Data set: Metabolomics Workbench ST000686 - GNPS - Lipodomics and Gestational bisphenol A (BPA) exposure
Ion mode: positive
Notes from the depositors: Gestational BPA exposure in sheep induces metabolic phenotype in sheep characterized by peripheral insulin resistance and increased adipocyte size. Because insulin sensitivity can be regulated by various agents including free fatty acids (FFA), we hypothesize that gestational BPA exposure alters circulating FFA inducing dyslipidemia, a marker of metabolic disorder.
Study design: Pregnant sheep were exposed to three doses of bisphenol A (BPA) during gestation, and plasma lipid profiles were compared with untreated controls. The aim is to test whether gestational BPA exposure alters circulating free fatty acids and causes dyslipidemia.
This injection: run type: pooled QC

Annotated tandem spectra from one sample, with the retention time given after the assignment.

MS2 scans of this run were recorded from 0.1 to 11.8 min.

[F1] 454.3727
454.375:100[precursor] 437.346:39[C23H49O7+ loss of NH3] 413.273:6 401.341:4 383.329:13 381.094:7 365.316:9 283.176:95[C12H27O7+] 239.148:7[C10H23O6+] 195.124:4 184.074:4 177.111:11[C8H17O4+] 133.085:24[C6H13O3+] 104.108:7 89.060:12[C4H9O2+]
Ion C23H52NO7+, likely [M+NH4]+ of C23H48O7; structure open. Likely class: Organooxygen compounds. (p = 0.96). It comes off at 1.4 min.
Ranked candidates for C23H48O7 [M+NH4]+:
- CCCCCCCCCCCOCCOCCOCCOCCOCCOCCO: 0.39
- CCCCCCCCCC(C)OCCOCCOCCOCCOCCOCCO (in silico): 0.03
- not listed: 0.58

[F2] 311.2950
311.294:100[precursor] 294.173:1 293.283:2[C20H37O+ loss of H2O] 293.170:1 279.270:1[C19H35O+ loss of CH4O] 275.279:1 239.237:20[C16H31O+ loss of C4H8O] 237.221:1[C16H29O+ loss of C4H10O] 227.199:1[C14H27O2+ loss of C6H12] 221.226:2[C16H29+ loss of C4H10O2] 208.928:2 151.148:1[C11H19+] 137.132:2[C10H17+] 135.116:1[C10H15+] 125.132:1[C9H17+] 123.117:4[C9H15+] 121.100:1 109.101:3[C8H13+] 97.102:2[C7H13+] 95.086:6[C7H11+] 85.102:4[C6H13+] 83.086:2[C6H11+] 81.071:3[C6H9+] 71.086:6[C5H11+] 69.071:3[C5H9+] 67.056:2 57.072:6 55.056:1[C4H7+]
The ion is C20H39O2+. (p = 0.99). It comes off at 4.0 min.

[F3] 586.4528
586.453:100[precursor] 569.427:12[C29H61O10+ loss of NH3] 569.307:3 504.308:6 445.227:2 415.254:30[C18H39O10+] 371.225:2[C16H35O9+] 309.190:1[C14H29O7+] 265.164:3[C12H25O6+] 221.136:2 177.112:5[C8H17O4+] 133.085:8[C6H13O3+] 89.060:4[C4H9O2+]
Ion C29H64NO10+, likely [M+NH4]+ of C29H60O10; structure open. Likely class: Organooxygen compounds. (p = 0.94). It comes off at 1.2 min.
Ranked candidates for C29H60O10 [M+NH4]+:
- CCCCCCCCCCCOCCOCCOCCOCCOCCOCCOCCOCCOCCO: 0.24
- CCCCCCCCCC(C)OCCOCCOCCOCCOCCOCCOCCOCCOCCO (in silico): 0.05
- not listed: 0.71

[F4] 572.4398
572.438:100[precursor] 570.579:1 555.411:21[C28H59O10+ loss of NH3] 537.411:1 511.383:1[C26H55O9+ loss of C2H7NO] 415.252:9[C18H39O10+] 274.276:1[C16H36NO2+] 273.241:1[C16H33O3+] 265.167:1 229.219:2 221.139:1[C10H21O5+] 185.195:1 184.073:4 177.112:3[C8H17O4+] 133.086:7[C6H13O3+] 131.068:1 117.090:1[C6H13O2+] 102.129:1 89.060:3[C4H9O2+]
Ion C28H62NO10+, likely [M+NH4]+ of C28H58O10; structure open. (p = 0.94). It comes off at 1.2 min.
Ranked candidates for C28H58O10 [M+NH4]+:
- CCCCCCCCCCOCCOCCOCCOCCOCCOCCOCCOCCOCCO: 0.52
- CC(C)CCCCCCCOCCOCCOCCOCCOCCOCCOCCOCCOCCO: 0.06
- not listed: 0.42

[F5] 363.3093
363.310:57[precursor] 345.300:5[C20H41O4+ loss of H2O] 321.231:15 303.217:27 299.189:5 281.185:7 251.049:44 195.122:100[C8H19O5+] 177.111:7 151.094:8 149.022:4 133.085:20 107.072:5[C4H11O3+] 89.060:18
Ion C20H43O5+, likely [M+H]+ of C20H42O5; structure open. (p = 0.91). It comes off at 1.9 min.
Ranked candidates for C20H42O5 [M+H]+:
- 3,6,9,12-Tetraoxatetracosan-1-ol, CCCCCCCCCCCCOCCOCCOCCOCCO: 0.48
- not listed: 0.52

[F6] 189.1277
189.127:65[precursor] 133.064:100[C9H9O+ loss of C4H8] 119.089:7 105.071:27 103.055:4[C8H7+ loss of C5H10O] 79.056:5 77.038:7[C6H5+]
The ion is C13H17O+. (p = 0.99). It comes off at 1.6 min.
Ranked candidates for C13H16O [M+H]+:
- 1-(4-ethylphenyl)-3-methylbut-2-en-1-one, CCc1ccc(C(=O)C=C(C)C)cc1: 0.12
- not listed: 0.88

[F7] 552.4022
552.404:100[precursor] 534.394:6[C28H57NO6P+ loss of H2O] 369.337:1[C23H45O3+] 258.110:1 184.073:21[C5H15NO4P+] 104.107:4[C5H14NO+]
Fragments are those of a lysophosphatidylcholine. Mass fits LPC 20:0, C28H58NO7P, as [M+H]+. It comes off at 2.7 min.

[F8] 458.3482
458.349:100[precursor] 441.322:85[C25H45O6+ loss of NH3] 423.349:3 315.182:39[C16H27O6+] 291.233:5 247.205:10[C17H27O+] 165.090:4[C10H13O2+] 133.085:9 121.065:13[C8H9O+] 89.059:4 71.087:4[C5H11+]
Ion C25H48NO6+, likely [M+NH4]+ of C25H44O6; structure open. Likely class: Benzene and substituted derivatives. (p = 0.98). It comes off at 1.6 min.
Ranked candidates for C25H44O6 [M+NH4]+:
- CCCCCCC(C)(C)c1ccc(OCCOCCOCCOCCOCCO)cc1: 0.50
- CCCCCCCCCc1ccc(OCCOCCOCCOCCOCCO)cc1: 0.06
- CCC(C)CCC(CC)c1ccc(OCCOCCOCCOCCOCCO)cc1: 0.04
- CCCCCC(C)(CC)c1ccc(OCCOCCOCCOCCOCCO)cc1: 0.04
- not listed: 0.36

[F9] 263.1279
263.129:100[precursor] 217.121:15[C14H17O2+ loss of CH2O2] 203.105:46[C13H15O2+ loss of C2H4O2] 199.111:35[C14H15O+ loss of CH2O2 + H2O] 184.088:8 181.101:12[C14H13+ loss of CH6O4] 173.095:8[C12H13O+ loss of C3H6O3] 171.115:23 157.102:15[C12H13+] 156.094:20 154.079:8 149.096:11[C10H13O+] 145.103:16[C11H13+] 143.084:14[C11H11+] 143.052:10 142.077:13 141.068:10[C11H9+] 135.080:12[C9H11O+] 133.065:50[C9H9O+] 129.070:8[C10H9+] 129.054:10[C6H9O3+] 119.085:31[C9H11+] 113.058:9[C6H9O2+] 111.045:11[C6H7O2+] 107.085:8[C8H11+] 105.068:10[C8H9+] 104.992:10 55.059:8
The ion is C15H19O4+. (p = 0.97). It comes off at 0.7 min.

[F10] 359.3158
359.315:29[precursor] 342.098:12 341.305:100[C21H41O3+ loss of H2O] 318.333:5 301.145:4 298.952:7 285.276:7 267.267:31[C18H35O+ loss of C3H8O3] 163.075:5 123.117:5[C9H15+] 95.085:8[C7H11+] 85.101:7[C6H13+] 71.086:4[C5H11+] 57.072:4
The ion is C21H43O4+. (p = 1.00). It comes off at 3.7 min.

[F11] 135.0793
135.080:34[precursor] 107.086:50[C8H11+ loss of CO] 105.070:23[C8H9+ loss of CH2O] 92.062:4 91.055:100[C7H7+ loss of C2H4O] 79.054:8[C6H7+ loss of C3H4O] 77.039:6[C6H5+ loss of C3H6O] 65.039:40[C5H5+ loss of C4H6O]
The ion is C9H11O+. (p = 1.00). It comes off at 0.7 min.

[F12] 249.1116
249.112:23[precursor] 231.099:10 193.124:7 151.074:6[C9H11O2+ loss of C5H6O2] 147.117:4[C11H15+] 133.064:100[C9H9O+] 105.069:10[C8H9+] 79.054:4[C6H7+]
The ion is C14H17O4+. (p = 1.00). It comes off at 1.2 min.

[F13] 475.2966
475.299:98[precursor] 457.208:6 443.149:13 419.236:62[C24H36O4P+ loss of C4H8] 363.172:100[C20H28O4P+] 307.109:43[C16H20O4P+] 251.046:48[C12H12O4P+]
Ion C28H44O4P+, likely [M+H]+ of C28H43O4P; structure open. Likely class: Organic phosphoric acids and derivatives. (p = 0.97). It comes off at 0.4 min.
Ranked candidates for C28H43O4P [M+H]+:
- bis(2,4-ditert-butylphenyl) hydrogen phosphate, CC(C)(C)c1ccc(OP(=O)(O)Oc2ccc(C(C)(C)C)cc2C(C)(C)C)c(C(C)(C)C)c1: 0.35
- not listed: 0.65

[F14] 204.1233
204.123:100[precursor] 169.125:2 162.952:4 145.048:12[C6H9O4+ loss of C3H9N] 144.098:4 123.082:4 121.970:12 120.966:6 85.029:54[C4H5O2+] 80.948:18 60.082:4[C3H10N+]
The ion is C9H18NO4+. (p = 1.00). It comes off at 0.4 min.

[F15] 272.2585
272.257:100[precursor] 255.231:6[C16H31O2+ loss of NH3] 230.246:5[C14H32NO+ loss of C2H2O] 225.123:3 212.237:56[C14H30N+ loss of C2H4O2] 87.045:20[C4H7O2+]
The ion is C16H34NO2+. (p = 1.00). It comes off at 1.3 min.

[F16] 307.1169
307.117:100[precursor] 289.250:4 235.203:3 157.069:4 151.144:4 133.065:72[C9H9O+] 111.044:19[C6H7O2+] 107.084:14 105.069:4[C8H9+] 83.050:6[C5H7O+] 79.054:5[C6H7+] 69.034:6[C4H5O+]
The ion is C16H19O6+. (p = 0.96). It comes off at 2.2 min.
